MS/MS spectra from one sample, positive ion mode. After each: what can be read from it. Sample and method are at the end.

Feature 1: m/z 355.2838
strong (>30%): 355.2817 [C21H39O4+ precursor]
medium (5-30%): 57.0705 67.0549 69.0705 71.0859 81.0703 [C6H9+] 83.0861 [C6H11+] 93.0703 [C7H9+] 95.0858 [C7H11+] 97.0651 [C6H9O+] 97.1017 [C7H13+] 105.0701 [C8H9+] 107.0857 [C8H11+] 109.1014 [C8H13+] 119.0857 [C9H11+] 121.1013 123.1169 [C9H15+] 133.1013 135.1164 147.1168 [C11H15+] 149.1325 [C11H17+] 161.1327 [C12H17+] 163.1480 [C12H19+] 175.1481 [C13H19+] 245.2266 [C18H29+] 308.9003
weak (<5%): 55.0548 189.1629
Assignment: Level 3: C21H38O4 | [M+H]+ | MG 18:2 or isomer. Belongs to monoacylglycerol. Retention time: 423 s.

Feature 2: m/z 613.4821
strong (>30%): 67.0548 [C5H7+] 69.0704 [C5H9+] 79.0546 [C6H7+] 81.0703 [C6H9+] 83.0859 [C6H11+] 93.0701 [C7H9+] 95.0858 [C7H11+] 105.0699 [C8H9+] 107.0857 [C8H11+] 109.1013 [C8H13+] 119.0856 [C9H11+] 121.1012 131.0851 [C10H11+] 133.1010 135.1167 145.1012 [C11H13+] 147.1164 [C11H15+] 159.1166 [C12H15+] 161.1322 [C12H17+] 259.2051 [C18H27O+]
medium (5-30%): 55.0549 [C4H7+] 57.0705 [C4H9+] 89.0600 91.0545 [C7H7+] 123.1167 [C9H15+] 171.1163 [C13H15+] 173.1326 [C13H17+] 175.1479 [C13H19+]
Assignment: [M+H]+ of DG 36:6, C39H64O5; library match, given at the level the spectrum supports. Only the total of carbons and double bonds is known. Belongs to diacylglycerol. Retention time: 468 s.

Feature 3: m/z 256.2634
strong (>30%): 256.2632 [C16H34NO+ precursor]
medium (5-30%): 57.0705 [C4H9+] 88.0761 [C4H10NO+] 102.0916 [C5H12NO+]
weak (<5%): 55.0548 [C4H7+] 64.0945 69.0704 [C5H9+] 71.0861 [C5H11+] 72.0813 74.0605 [C3H8NO+] 81.0703 [C6H9+] 83.0860 [C6H11+] 85.1015 [C6H13+] 86.0604 [C4H8NO+] 93.0701 95.0856 [C7H11+] 97.1013 [C7H13+] 100.0759 [C5H10NO+] 109.1013 [C8H13+] 116.1070 [C6H14NO+] 130.1225 [C7H16NO+] 131.0491 144.1379 [C8H18NO+] 153.0186 233.8995
Assignment: [M+H]+ of Palmitamide (C16H33NO); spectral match. CCCCCCCCCCCCCCCC(N)=O Shorthand FA 16:0 amide. Branching and double-bond position are not determined by this spectrum. Class: Lipids and lipid-like molecules > Fatty Acyls. Retention time: 427 s.

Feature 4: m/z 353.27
strong (>30%): 67.0548 [C5H7+] 79.0545 [C6H7+] 81.0703 [C6H9+] 93.0702 [C7H9+] 95.0858 [C7H11+] 107.0857 [C8H11+] 109.1013 [C8H13+] 121.1012 135.1165 149.1323 [C11H17+]
medium (5-30%): 57.0704 [C4H9+] 64.0136 69.0705 [C5H9+] 83.0858 [C6H11+] 105.0700 [C8H9+] 119.0857 [C9H11+] 123.1168 [C9H15+] 131.0857 [C10H11+] 133.1012 145.1010 [C11H13+] 147.1168 [C11H15+] 159.1164 [C12H15+] 161.1323 [C12H17+] 163.1477 [C12H19+] 173.1323 [C13H17+] 187.1477 [C14H19+] 243.2097 261.2209 [C18H29O+ loss of C3H8O3]
Assignment: MG 18:3, C21H36O4, [M+H]+ (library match). Compound class: monoacylglycerol. Retention time: 412 s.

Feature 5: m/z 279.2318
strong (>30%): 67.0548 [C5H7+] 81.0702 [C6H9+] 95.0858 [C7H11+] 109.1012 [C8H13+]
medium (5-30%): 55.0549 [C4H7+] 69.0704 [C5H9+] 79.0549 [C6H7+] 83.0860 [C6H11+] 93.0701 [C7H9+] 107.0857 [C8H11+] 119.0856 [C9H11+] 121.1012 123.1167 [C9H15+] 133.1013 135.1168 137.1322 [C10H17+] 149.0230 149.1319 [C11H17+] 173.1322
weak (<5%): 57.0704 [C4H9+] 82.0736 91.0545 [C7H7+] 131.0853 [C10H11+] 147.1165 [C11H15+] 159.1156
Assignment: Lipid FA 18:2;O (C18H32O3, [M+H-H2O]+), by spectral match. Compound class: fatty acid. Retention time: 434 s.

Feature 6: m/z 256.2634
strong (>30%): 256.2629 [C16H34NO+ precursor]
medium (5-30%): 57.0705 [C4H9+] 88.0760 [C4H10NO+] 102.0915 [C5H12NO+]
weak (<5%): 67.0546 69.0703 [C5H9+] 71.0860 [C5H11+] 72.0812 [C4H10N+] 74.0605 [C3H8NO+] 81.0701 [C6H9+] 83.0859 [C6H11+] 85.1014 [C6H13+] 95.0855 [C7H11+] 97.1013 [C7H13+] 100.0758 [C5H10NO+] 107.0856 [C8H11+] 115.9641 116.1071 [C6H14NO+] 131.0488 135.1167 145.1007 153.0179 233.8986
Assignment: C16H33NO, seen as [M+H]+. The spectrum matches Palmitamide, CCCCCCCCCCCCCCCC(N)=O (MSI level 2). Chain isomers are possible. Belongs to Fatty Acyls. Retention time: 434 s.

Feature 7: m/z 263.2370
strong (>30%): 67.0549 [C5H7+] 81.0705 [C6H9+] 95.0861 [C7H11+] 109.1016 [C8H13+] 121.1015 123.1170 [C9H15+] 133.1014 245.2267 [C18H29+ loss of H2O] 263.2371 [C18H31O+ precursor]
medium (5-30%): 55.0551 [C4H7+] 57.0706 [C4H9+] 69.0706 [C5H9+] 71.0863 79.0549 [C6H7+] 83.0862 [C6H11+] 91.0548 [C7H7+] 93.0704 [C7H9+] 97.1017 105.0703 [C8H9+] 107.0860 [C8H11+] 119.0858 [C9H11+] 135.1170 137.1326 147.1171 [C11H15+] 149.1328 [C11H17+] 161.1326 [C12H17+] 163.1483 [C12H19+] 175.1484 [C13H19+ loss of C5H12O]
Assignment: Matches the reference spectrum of 2,4,6-Tri-tert-butylphenol. Formula C18H30O, ion [M+H]+, structure CC(C)(C)c1cc(C(C)(C)C)c(O)c(C(C)(C)C)c1. Class: Benzenoids > Benzene and substituted derivatives. Retention time: 442 s.

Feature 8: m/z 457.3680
strong (>30%): 95.0860 [C7H11+] 107.0859 [C8H11+] 109.1015 [C8H13+] 121.1013 135.1169 149.1325 [C11H17+] 163.1482 [C12H19+] 177.1641 [C13H21+] 189.1638 [C14H21+] 191.1793 [C14H23+] 203.1797 [C15H23+] 411.3625 [C29H47O+ loss of CH2O2]
medium (5-30%): 69.0705 [C5H9+] 81.0705 [C6H9+] 93.0702 [C7H9+] 105.0702 [C8H9+] 119.0858 [C9H11+] 123.1170 [C9H15+] 133.1013 147.1170 [C11H15+] 161.1326 [C12H17+] 175.1485 [C13H19+] 187.1486 [C14H19+] 201.1633 [C15H21+] 205.1954 [C15H25+] 217.1950 [C16H25+] 231.2115 [C17H27+] 297.2579 [C22H33+]
Assignment: C30H48O3, seen as [M+H]+. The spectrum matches Ursolic acid, CC1CCC2(C(=O)O)CCC3(C)C(=CCC4C5(C)CCC(O)C(C)(C)C5CCC43C)C2C1C (MSI level 2). Compound class: Lipids and lipid-like molecules > Prenol lipids. Retention time: 419 s.

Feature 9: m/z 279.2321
strong (>30%): 67.0549 [C5H7+] 81.0704 [C6H9+] 95.0860 [C7H11+] 109.1015 [C8H13+] 123.1170 [C9H15+]
medium (5-30%): 69.0705 [C5H9+] 83.0860 93.0702 [C7H9+] 107.0859 121.1014 137.1324 [C10H17+] 279.2310 [C18H31O2+ precursor]
weak (<5%): 55.0549 79.0548 119.0858 135.1170
Assignment: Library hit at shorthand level: FA 18:3 | C18H30O2 | [M+H]+. Class: fatty acid. Retention time: 417 s.

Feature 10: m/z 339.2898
strong (>30%): 55.0550 [C4H7+] 57.0342 [C3H5O+] 57.0706 [C4H9+] 67.0549 [C5H7+] 69.0705 [C5H9+] 81.0704 [C6H9+] 83.0860 [C6H11+] 95.0859 [C7H11+] 97.1016 [C7H13+] 109.1015 [C8H13+] 121.1013
medium (5-30%): 71.0861 [C5H11+] 79.0548 [C6H7+] 85.1017 [C6H13+] 93.0703 [C7H9+] 97.0653 [C6H9O+] 107.0858 [C8H11+] 111.0807 [C7H11O+] 111.1171 [C8H15+] 123.1168 [C9H15+] 135.1169 149.1325 [C11H17+] 339.2897 [C21H39O3+ precursor]
weak (<5%): 70.0738 71.0497 [C4H7O+] 125.0962 [C8H13O+] 163.1481 [C12H19+] 191.0008
Assignment: MG 18:1, C21H40O4, [M+H-H2O]+ (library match). Compound class: monoacylglycerol. Retention time: 451 s.

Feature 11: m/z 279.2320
strong (>30%): 67.0548 [C5H7+] 81.0703 [C6H9+] 95.0858 [C7H11+] 109.1013 [C8H13+]
medium (5-30%): 55.0549 [C4H7+] 57.0705 [C4H9+] 64.0958 69.0704 [C5H9+] 79.0546 [C6H7+] 83.0860 [C6H11+] 93.0703 [C7H9+] 97.1016 [C7H13+] 107.0857 [C8H11+] 121.1011 123.1169 [C9H15+] 135.1165 137.1323 [C10H17+] 149.0231 149.1322 [C11H17+] 173.1321
weak (<5%): 71.0860 [C5H11+] 97.0651 [C6H9O+] 131.0857 [C10H11+] 133.1013
Assignment: [M+H-H2O]+ of FA 18:2;O, C18H32O3; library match, given at the level the spectrum supports. (fatty acid). Retention time: 424 s.

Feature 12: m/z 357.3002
strong (>30%): 55.0549 [C4H7+] 57.0706 [C4H9+] 67.0548 [C5H7+] 69.0705 [C5H9+] 71.0861 [C5H11+] 81.0704 [C6H9+] 83.0860 [C6H11+] 93.0703 [C7H9+] 95.0859 [C7H11+] 97.1015 [C7H13+] 107.0858 [C8H11+] 109.1014 [C8H13+] 121.1013 135.1169 149.1327 [C11H17+]
medium (5-30%): 57.0343 [C3H5O+] 79.0547 [C6H7+] 85.1017 [C6H13+] 97.0652 [C6H9O+] 111.0806 [C7H11O+] 111.1172 [C8H15+] 123.1169 [C9H15+] 125.0964 [C8H13O+] 139.1117 [C9H15O+] 163.1478 [C12H19+] 177.1639 [C13H21+] 247.2418 [C18H31+] 265.2529 [C18H33O+ loss of C3H8O3]
Assignment: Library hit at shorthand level: MG 18:1 | C21H40O4 | [M+H]+. The chain is known only by its carbons and double bonds. Belongs to monoacylglycerol. Retention time: 450 s.

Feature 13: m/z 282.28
strong (>30%): 55.0549 [C4H7+] 57.0705 [C4H9+] 69.0704 [C5H9+] 71.0860 [C5H11+] 81.0703 [C6H9+] 83.0859 [C6H11+] 95.0858 [C7H11+] 97.1014 [C7H13+] 109.1013 [C8H13+] 121.1013 231.8992 236.8782
medium (5-30%): 67.0547 [C5H7+] 85.1017 [C6H13+] 93.0700 [C7H9+] 97.0650 [C6H9O+] 100.0758 [C5H10NO+] 107.0858 [C8H11+] 111.0803 [C7H11O+] 111.1170 [C8H15+] 114.0913 [C6H12NO+] 125.0960 [C8H13O+] 135.1168 149.1319 [C11H17+] 208.8831 213.8875 240.2688 [C16H34N+ loss of C2H2O] 282.2786 [C18H36NO+ precursor]
Assignment: Lipid FA 18:1 amide (C18H35NO, [M+H]+), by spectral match. Belongs to fatty acid amide. Retention time: 429 s.

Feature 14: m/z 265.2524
strong (>30%): 55.0549 [C4H7+] 57.0705 [C4H9+] 67.0548 [C5H7+] 69.0704 [C5H9+] 81.0703 [C6H9+] 83.0859 [C6H11+] 95.0858 [C7H11+] 97.1014 [C7H13+] 109.1013 [C8H13+] 111.1169 [C8H15+] 121.1012 135.1167
medium (5-30%): 57.0341 [C3H5O+] 71.0496 [C4H7O+] 71.0860 [C5H11+] 79.0546 [C6H7+] 85.0651 [C5H9O+] 85.1016 [C6H13+] 93.0702 [C7H9+] 97.0652 [C6H9O+] 107.0857 [C8H11+] 111.0806 [C7H11O+] 123.1167 [C9H15+] 125.0959 [C8H13O+] 149.1323 [C11H17+] 163.1479 [C12H19+] 247.2414 [C18H31+ loss of H2O] 265.2520 [C18H33O+ precursor]
Assignment: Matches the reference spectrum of FA 18:1: C18H34O2, ion [M+H-H2O]+. Class: fatty acid. Retention time: 438 s.

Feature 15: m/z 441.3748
strong (>30%): 69.0707 [C5H9+ from *CC=C(C)C] 81.0707 [C6H9+] 93.0707 [C7H9+] 95.0863 [C7H11+] 107.0863 [C8H11+] 109.1019 [C8H13+] 119.0861 [C9H11+] 121.1018 123.1174 [C9H15+] 133.1017 135.1174 147.1172 [C11H15+] 149.1330 [C11H17+] 161.1329 [C12H17+]
medium (5-30%): 55.0552 [C4H7+ from *C=C(C)C] 57.0708 [C4H9+ from *C=C(C)C] 67.0551 [C5H7+] 83.0863 [C6H11+ from *CCC=C(C)C] 97.1020 105.0706 [C8H9+] 145.1016 [C11H13+] 159.1173 [C12H15+] 163.1486 [C12H19+] 165.0915 173.1334 [C13H17+] 175.1486 [C13H19+] 187.1491 [C14H19+] 189.1643 [C14H21+]
Assignment: [M+H-2H2O]+, C30H52O4, C1(O)CC2C3(C)CCC(O)C(C)(C)C3C(O)CC2(C)C2(C)CCC(C(C)(O)CCC=C(C)C)C12, Protopanaxatriol [level 2] Stereochemistry is not determined. Compound class: Prenol lipids. Retention time: 477 s.

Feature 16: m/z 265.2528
strong (>30%): 55.0549 [C4H7+] 57.0706 [C4H9+] 67.0548 [C5H7+] 69.0705 [C5H9+] 81.0704 [C6H9+] 83.0860 [C6H11+] 93.0703 [C7H9+] 95.0859 [C7H11+] 97.1015 [C7H13+] 109.1014 [C8H13+] 121.1013 135.1168
medium (5-30%): 71.0497 [C4H7O+] 71.0861 [C5H11+] 79.0547 [C6H7+] 85.0652 [C5H9O+] 85.1016 [C6H13+] 97.0652 [C6H9O+] 107.0858 [C8H11+] 111.0807 [C7H11O+] 111.1171 [C8H15+] 123.1169 [C9H15+] 137.1323 [C10H17+] 149.1324 [C11H17+] 153.1272 [C10H17O+] 163.1479 [C12H19+] 247.2421 [C18H31+ loss of H2O] 265.2521 [C18H33O+ precursor]
Assignment: FA 18:1, C18H34O2, [M+H-H2O]+ (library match). Belongs to fatty acid. Retention time: 450 s.

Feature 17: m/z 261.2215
strong (>30%): 67.0548 [C5H7+] 79.0547 [C6H7+] 81.0703 [C6H9+] 93.0702 [C7H9+] 95.0858 [C7H11+] 107.0858 [C8H11+] 121.1013 131.0855 [C10H11+] 135.1167 145.1011 [C11H13+] 147.1167 [C11H15+] 149.1324 [C11H17+] 159.1167 [C12H15+] 161.1326 [C12H17+] 173.1325 [C13H17+ loss of C5H12O] 243.2105 [C18H27+ loss of H2O] 261.2210 [C18H29O+ precursor]
medium (5-30%): 69.0704 [C5H9+] 83.0860 [C6H11+] 91.0546 [C7H7+] 105.0701 [C8H9+] 109.1013 [C8H13+] 119.0856 [C9H11+] 133.1013 163.1481 [C12H19+ loss of C6H10O] 177.1640 [C13H21+ loss of C5H8O] 187.1480 [C14H19+ loss of C4H10O] 215.1791 [C16H23+ loss of C2H6O]
Assignment: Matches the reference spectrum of FA 18:3: C18H30O2, ion [M+H-H2O]+. Belongs to fatty acid. Retention time: 418 s.

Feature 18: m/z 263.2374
strong (>30%): 67.0549 [C5H7+] 81.0705 [C6H9+] 95.0860 [C7H11+] 109.1015 [C8H13+]
medium (5-30%): 55.0550 [C4H7+] 57.0707 [C4H9+] 69.0706 [C5H9+] 79.0549 [C6H7+] 83.0861 [C6H11+] 91.0548 [C7H7+] 93.0704 [C7H9+] 97.0654 [C6H9O+] 97.1016 [C7H13+] 105.0704 [C8H9+] 107.0859 [C8H11+] 119.0858 [C9H11+] 121.1014 123.1171 [C9H15+] 133.1013 135.1170 137.1325 [C10H17+] 147.1169 [C11H15+] 149.1326 [C11H17+] 161.1323 [C12H17+] 163.1483 175.1484 [C13H19+ loss of C5H12O] 245.2265 263.2372 [C18H31O+ precursor]
Assignment: Lipid FA 18:2 (C18H32O2, [M+H-H2O]+), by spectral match. The chain is known only by its carbons and double bonds. (fatty acid). Retention time: 449 s.

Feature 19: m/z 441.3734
strong (>30%): 69.0706 [C5H9+] 81.0705 [C6H9+] 83.0862 [C6H11+] 93.0704 [C7H9+] 95.0861 [C7H11+] 105.0703 [C8H9+] 107.0860 [C8H11+] 109.1016 [C8H13+] 119.0859 [C9H11+] 121.1015 123.1172 [C9H15+] 133.1014 135.1171 147.1171 [C11H15+] 149.1328 [C11H17+] 161.1329 [C12H17+] 175.1485 [C13H19+]
medium (5-30%): 57.0708 [C4H9+] 64.0905 67.0550 [C5H7+] 145.1015 [C11H13+] 159.1171 [C12H15+] 163.1481 [C12H19+] 173.1330 [C13H17+] 187.1483 [C14H19+] 189.1638 [C14H21+] 201.1644 [C15H21+] 203.1800
Assignment: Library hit: Protopanaxatriol; C30H52O4; [M+H-2H2O]+; CC(C)=CCCC(C)(O)C1CCC2(C)C1C(O)CC1C3(C)CCC(O)C(C)(C)C3C(O)CC12C. Compound class: Lipids and lipid-like molecules / Prenol lipids. Retention time: 480 s.

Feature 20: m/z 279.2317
strong (>30%): 67.0547 [C5H7+] 81.0702 [C6H9+] 95.0857 [C7H11+] 109.1012 [C8H13+] 123.1167 [C9H15+]
medium (5-30%): 55.0548 [C4H7+] 69.0704 [C5H9+] 83.0858 [C6H11+] 93.0701 [C7H9+] 107.0856 [C8H11+] 121.1011 135.1166 137.1323 [C10H17+]
weak (<5%): 79.0545 [C6H7+] 149.1324 [C11H17+] 279.2315 [C18H31O2+ precursor]
Assignment: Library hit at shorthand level: FA 18:3 | C18H30O2 | [M+H]+. (fatty acid). Retention time: 413 s.

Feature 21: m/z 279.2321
strong (>30%): 67.0548 [C5H7+] 81.0703 [C6H9+] 95.0858 [C7H11+] 109.1013 [C8H13+]
medium (5-30%): 64.0941 69.0704 [C5H9+] 79.0546 [C6H7+] 83.0859 [C6H11+] 93.0702 [C7H9+] 107.0857 [C8H11+] 121.1011 123.1168 [C9H15+] 131.0858 [C10H11+] 135.1165 137.1320 [C10H17+] 149.1325 [C11H17+] 173.1323
weak (<5%): 55.0549 [C4H7+]
Assignment: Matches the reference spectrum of FA 18:3: C18H30O2, ion [M+H]+. Double-bond position and branching are not determined. (fatty acid). Retention time: 427 s.

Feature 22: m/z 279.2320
strong (>30%): 67.0549 [C5H7+] 81.0705 [C6H9+] 95.0860 [C7H11+] 109.1016 [C8H13+]
medium (5-30%): 55.0550 [C4H7+] 69.0706 [C5H9+] 83.0860 [C6H11+] 93.0703 [C7H9+] 107.0858 [C8H11+] 121.1015 123.1171 [C9H15+] 135.1168 137.1324 [C10H17+] 149.0233 149.1330 [C11H17+] 173.1328
weak (<5%): 79.0548 [C6H7+] 96.0893 131.0856 [C10H11+] 159.1170
Assignment: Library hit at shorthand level: FA 18:3 | C18H30O2 | [M+H]+. Double-bond position and branching are not determined. Belongs to fatty acid. Retention time: 420 s.

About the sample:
Species: Euphorbiaceae
Mass spectrometer: Q-Exactive Plus
Study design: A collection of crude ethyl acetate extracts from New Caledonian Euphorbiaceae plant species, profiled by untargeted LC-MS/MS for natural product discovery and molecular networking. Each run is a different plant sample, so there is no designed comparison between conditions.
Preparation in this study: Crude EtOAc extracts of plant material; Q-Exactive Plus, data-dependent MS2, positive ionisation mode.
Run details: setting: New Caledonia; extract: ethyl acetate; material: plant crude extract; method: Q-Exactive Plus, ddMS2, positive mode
Data set: New Caledonian Euphorbiaceae part1
Repository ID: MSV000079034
